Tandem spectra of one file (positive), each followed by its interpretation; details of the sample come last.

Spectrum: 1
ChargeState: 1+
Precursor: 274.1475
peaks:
1) 93.0700 = 5.4 (C7H9+)
2) 107.0858 = 3.7
3) 113.0598 = 5.5 (C6H9O2+)
4) 127.0577 = 22.0 (C7H11S+)
5) 135.1169 = 8.7 (C10H15+)
6) 157.1047 = 12.7 (C9H17S+)
7) 169.1048 = 100.0 (C10H17S+)
8) 186.1311 = 8.2 (C10H20NS+)
9) 215.1105 = 35.4 (C11H19O2S+)
10) 228.1423 = 19.6 (C12H22NOS+)
11) 230.1913 = 5.0
12) 232.1367 = 10.0 (C11H22NO2S+)
13) 239.1283 = 4.3
14) 268.2062 = 4.1
Assignment: C13H24NO3S+; most likely C13H23NO3S as [M+H]+. No structure assigned. Class: Carboxylic acids and derivatives. Estimated probability 0.95. Retention time: 8.3 min.

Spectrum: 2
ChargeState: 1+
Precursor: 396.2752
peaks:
1) 79.0545 = 46.3 (C6H7+)
2) 91.0543 = 78.7 (C7H7+)
3) 93.0700 = 66.8 (C7H9+)
4) 95.0856 = 46.5 (C7H11+)
5) 105.0700 = 47.4 (C8H9+)
6) 117.0699 = 62.2 (C9H9+)
7) 119.0856 = 51.4 (C9H11+)
8) 131.0856 = 80.4 (C10H11+)
9) 141.0699 = 49.2 (C11H9+)
10) 143.0856 = 47.9 (C11H11+)
11) 145.1013 = 85.0 (C11H13+)
12) 159.1170 = 66.7 (C12H15+)
13) 169.1013 = 100.0 (C13H13+)
14) 187.1118 = 79.4 (C13H15O+)
Assignment: Ion formula C22H38NO5+; adduct and structure open. Estimated probability 1.00. Retention time: 8.5 min.

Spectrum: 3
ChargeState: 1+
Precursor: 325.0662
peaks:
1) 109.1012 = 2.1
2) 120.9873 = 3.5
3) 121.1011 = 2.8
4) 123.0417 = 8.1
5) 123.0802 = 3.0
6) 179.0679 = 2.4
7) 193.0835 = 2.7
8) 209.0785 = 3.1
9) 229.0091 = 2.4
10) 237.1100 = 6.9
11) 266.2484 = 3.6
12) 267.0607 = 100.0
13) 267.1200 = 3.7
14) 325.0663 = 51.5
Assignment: Not annotated. Retention time: 8.5 min.

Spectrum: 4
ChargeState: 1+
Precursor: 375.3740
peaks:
1) 79.0545 = 1.4
2) 81.0700 = 1.4
3) 84.0810 = 76.6 (C5H10N+)
4) 86.0966 = 6.7 (C5H12N+)
5) 95.0858 = 2.0
6) 98.0966 = 100.0 (C6H12N+)
7) 103.1232 = 1.1
8) 115.1231 = 14.9 (C6H15N2+)
9) 123.0422 = 1.1
10) 357.2033 = 1.3
11) 375.3739 = 38.5 (C25H47N2+ precursor)
Assignment: Level 4: C25H47N2+. Retention time: 8.3 min.

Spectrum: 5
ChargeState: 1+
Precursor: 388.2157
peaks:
1) 81.0702 = 13.5 (C6H9+)
2) 99.0805 = 31.2 (C6H11O+)
3) 155.0888 = 9.4 (C9H15S+)
4) 157.1048 = 17.1 (C9H17S+)
5) 167.0887 = 9.6 (C10H15S+)
6) 184.1158 = 4.7 (C10H18NS+)
7) 185.0996 = 50.3 (C10H17OS+)
8) 202.1261 = 11.6 (C10H20NOS+)
9) 213.0946 = 24.1 (C11H17O2S+)
10) 230.1214 = 11.2 (C11H20NO2S+)
11) 231.1052 = 5.4 (C11H19O3S+)
12) 248.1318 = 100.0 (C11H22NO3S+)
13) 370.2046 = 7.6 (C19H32NO4S+)
14) 388.2162 = 28.3 (C19H34NO5S+ precursor)
Assignment: C19H34NO5S+; most likely C19H33NO5S as [M+H]+. No structure assigned. Class: Carboxylic acids and derivatives. Estimated probability 0.81. Retention time: 8.5 min.

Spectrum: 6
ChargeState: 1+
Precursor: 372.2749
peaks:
1) 79.0545 = 11.8 (C6H7+)
2) 81.0701 = 17.6 (C6H9+)
3) 91.0543 = 10.0 (C7H7+)
4) 93.0700 = 28.6 (C7H9+)
5) 95.0492 = 11.2 (C6H7O+)
6) 95.0856 = 11.5 (C7H11+)
7) 109.0649 = 9.6 (C7H9O+)
8) 111.0805 = 38.7 (C7H11O+)
9) 121.0649 = 9.1 (C8H9O+)
10) 131.0857 = 7.9 (C10H11+)
11) 137.0598 = 18.9 (C8H9O2+)
12) 139.0754 = 100.0 (C8H11O2+)
13) 157.0861 = 18.6 (C8H13O3+)
14) 301.2165 = 20.2 (C20H29O2+)
Assignment: C20H38NO5+; most likely C20H34O5 as [M+NH4]+. No structure assigned. Class: Fatty Acyls. Estimated probability 0.98. Retention time: 8.5 min.

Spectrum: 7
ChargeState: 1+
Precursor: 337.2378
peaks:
1) 79.0545 = 34.9 (C6H7+)
2) 81.0701 = 100.0 (C6H9+)
3) 91.0544 = 40.8 (C7H7+)
4) 93.0700 = 68.4 (C7H9+)
5) 95.0856 = 78.7 (C7H11+)
6) 105.0700 = 43.7 (C8H9+)
7) 111.0807 = 38.7 (C7H11O+)
8) 117.0699 = 34.2 (C9H9+)
9) 119.0857 = 44.1 (C9H11+)
10) 131.0857 = 48.4 (C10H11+)
11) 137.0598 = 32.9 (C8H9O2+)
12) 139.0755 = 62.4 (C8H11O2+)
13) 283.2060 = 35.7 (C20H27O+)
14) 301.2167 = 75.9 (C20H29O2+)
Assignment: Ion formula C20H33O4+; adduct and structure open. Estimated probability 1.00. Retention time: 8.5 min.

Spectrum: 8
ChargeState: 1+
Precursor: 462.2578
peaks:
1) 86.0966 = 0.9
2) 99.0441 = 1.1
3) 138.0527 = 6.1 (C5H9NNaO2+)
4) 140.0677 = 1.0
5) 154.0843 = 1.1
6) 206.1153 = 3.2 (C10H17NNaO2+)
7) 234.1102 = 1.3
8) 251.1372 = 3.3 (C11H20N2NaO3+)
9) 252.1209 = 10.2 (C11H19NNaO4+)
10) 319.2009 = 4.3
11) 347.1939 = 0.8
12) 365.2053 = 36.5 (C17H30N2NaO5+)
13) 434.2623 = 1.3
14) 462.2581 = 100.0 (C22H37N3NaO6+ precursor)
Assignment: C22H37N3NaO6+; most likely C22H37N3O6 as [M+Na]+. No structure assigned. Class: Carboxylic acids and derivatives. Estimated probability 0.97. Retention time: 8.6 min.

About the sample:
Source given for the study: Coral
MS platform: Q Exactive
Title: Coral Organelles
